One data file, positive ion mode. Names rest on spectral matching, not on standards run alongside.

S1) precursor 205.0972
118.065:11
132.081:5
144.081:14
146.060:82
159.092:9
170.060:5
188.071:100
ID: [M+H]+, C11H12N2O2, NC(Cc1c[nH]c2ccccc12)C(=O)O, Tryptophan [level 2] Alternative with the same formula: O=C(O)CNCc1c[nH]c2ccccc12. Class: Indoles and derivatives. Eluted at 1.1 min.
Peak formulas, by exact mass: 118.065 = C8H8N+; 132.081 = C9H10N+; 144.081 = C10H10N+; 146.060 = C9H8NO+; 159.092 = C10H11N2+; 170.060 = C11H8NO+; 188.071 = C11H10NO2+

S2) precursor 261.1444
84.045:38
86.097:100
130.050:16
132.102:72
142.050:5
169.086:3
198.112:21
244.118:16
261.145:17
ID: gamma-Glutamylleucine, C11H20N2O5, [M+H]+, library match (level 2). SMILES CC(C)CC(N=C(O)CCC(N)C(=O)O)C(=O)O A positional isomer or stereoisomer could give the same spectrum. (Organic acids and derivatives / Carboxylic acids and derivatives). Eluted at 1.2 min.
Peak formulas, by exact mass: 84.045 = C4H6NO+; 86.097 = C5H12N+; 130.050 = C5H8NO3+; 132.102 = C6H14NO2+; 142.050 = C6H8NO3+; 169.086 = C9H13O3+; 198.112 = C10H16NO3+; 244.118 = C11H18NO5+; 261.145 = precursor

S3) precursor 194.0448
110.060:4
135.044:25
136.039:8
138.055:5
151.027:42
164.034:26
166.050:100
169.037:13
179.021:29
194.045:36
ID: Composition C9H8NO4+; not identified further. Confidence 1.00. Eluted at 1.3 min.
Peak formulas, by exact mass: 110.060 = C6H8NO+; 135.044 = C8H7O2+; 136.039 = C7H6NO2+; 138.055 = C7H8NO2+; 151.027 = C7H5NO3+•; 164.034 = C8H6NO3+; 166.050 = C8H8NO3+; 169.037 = C7H7NO4+•; 179.021 = C8H5NO4+•; 194.045 = precursor

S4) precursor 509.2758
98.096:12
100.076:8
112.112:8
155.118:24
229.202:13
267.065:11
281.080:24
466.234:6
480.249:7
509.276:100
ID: Ion C28H37N4O5+, likely [M+H]+ of C28H36N4O5; structure open. Confidence 0.99. Eluted at 1.8 min.
Peak formulas, by exact mass: 98.096 = C6H12N+; 100.076 = C5H10NO+; 112.112 = C7H14N+; 155.118 = C8H15N2O+; 229.202 = C11H25N4O+; 267.065 = C16H11O4+; 281.080 = C17H13O4+; 466.234 = C26H32N3O5+; 480.249 = C27H34N3O5+; 509.276 = precursor

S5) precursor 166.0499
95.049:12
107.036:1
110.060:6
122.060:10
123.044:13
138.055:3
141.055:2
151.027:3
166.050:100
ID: Formula C8H7NO3, ion [M+H]+. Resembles Coixol (o1c(=O)[nH]c2ccc(OC)cc12) but not peak for peak; possibly an isomer. (Organoheterocyclic compounds > Benzoxazoles). Eluted at 2.0 min.
Peak formulas, by exact mass: 95.049 = C6H7O+; 110.060 = C6H8NO+; 122.060 = C7H8NO+; 123.044 = C7H7O2+; 138.055 = C7H8NO2+; 151.027 = C7H5NO3+•; 166.050 = precursor

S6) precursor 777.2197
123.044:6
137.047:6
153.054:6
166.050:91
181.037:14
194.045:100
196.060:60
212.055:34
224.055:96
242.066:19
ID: No annotation. Eluted at 2.0 min.

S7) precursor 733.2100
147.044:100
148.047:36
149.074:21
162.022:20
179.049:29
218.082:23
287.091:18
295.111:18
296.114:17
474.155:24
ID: Unassigned. Eluted at 2.2 min.

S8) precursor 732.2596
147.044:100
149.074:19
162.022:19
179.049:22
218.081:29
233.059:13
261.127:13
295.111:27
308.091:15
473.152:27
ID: Not annotated. Eluted at 2.2 min.

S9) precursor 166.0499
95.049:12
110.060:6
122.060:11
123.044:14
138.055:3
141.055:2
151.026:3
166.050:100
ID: C8H7NO3, [M+H]+: Coixol or an isomer (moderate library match). COc1ccc2[nH]c(=O)oc2c1. (Organoheterocyclic compounds / Benzoxazoles). Eluted at 2.4 min.
Peak formulas, by exact mass: 95.049 = C6H7O+; 110.060 = C6H8NO+; 122.060 = C7H8NO+; 123.044 = C7H7O2+; 138.055 = C7H8NO2+; 151.026 = C7H5NO3+•; 166.050 = precursor

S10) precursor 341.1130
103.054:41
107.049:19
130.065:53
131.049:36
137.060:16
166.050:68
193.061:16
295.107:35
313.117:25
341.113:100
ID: Ion formula probably C18H17N2O5+. Confidence 0.66. Eluted at 2.6 min.
Peak formulas, by exact mass: 103.054 = C8H7+; 107.049 = C7H7O+; 130.065 = C9H8N+; 131.049 = C9H7O+; 137.060 = C8H9O2+; 166.050 = C8H8NO3+; 193.061 = C9H9N2O3+; 295.107 = C17H15N2O3+; 313.117 = C17H17N2O4+; 341.113 = precursor

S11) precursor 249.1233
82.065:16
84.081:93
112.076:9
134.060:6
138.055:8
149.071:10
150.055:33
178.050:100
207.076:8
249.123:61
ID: Ion C13H17N2O3+, likely [M+H]+ of C13H16N2O3; structure open. Confidence 0.75. Eluted at 2.8 min.
Peak formulas, by exact mass: 82.065 = C5H8N+; 84.081 = C5H10N+; 112.076 = C6H10NO+; 134.060 = C8H8NO+; 138.055 = C7H8NO2+; 149.071 = C8H9N2O+; 150.055 = C8H8NO2+; 178.050 = C9H8NO3+; 207.076 = C10H11N2O3+; 249.123 = precursor

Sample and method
Species: Zea mays, Bacillus subtilis
Acquired on: Q-Exactive
Preparation in this study: Plant tissue extracts analysed by untargeted LC-MS/MS on a Q-Exactive.
Material: sprout
Time: time point T4
Title: Corn Time Laps II
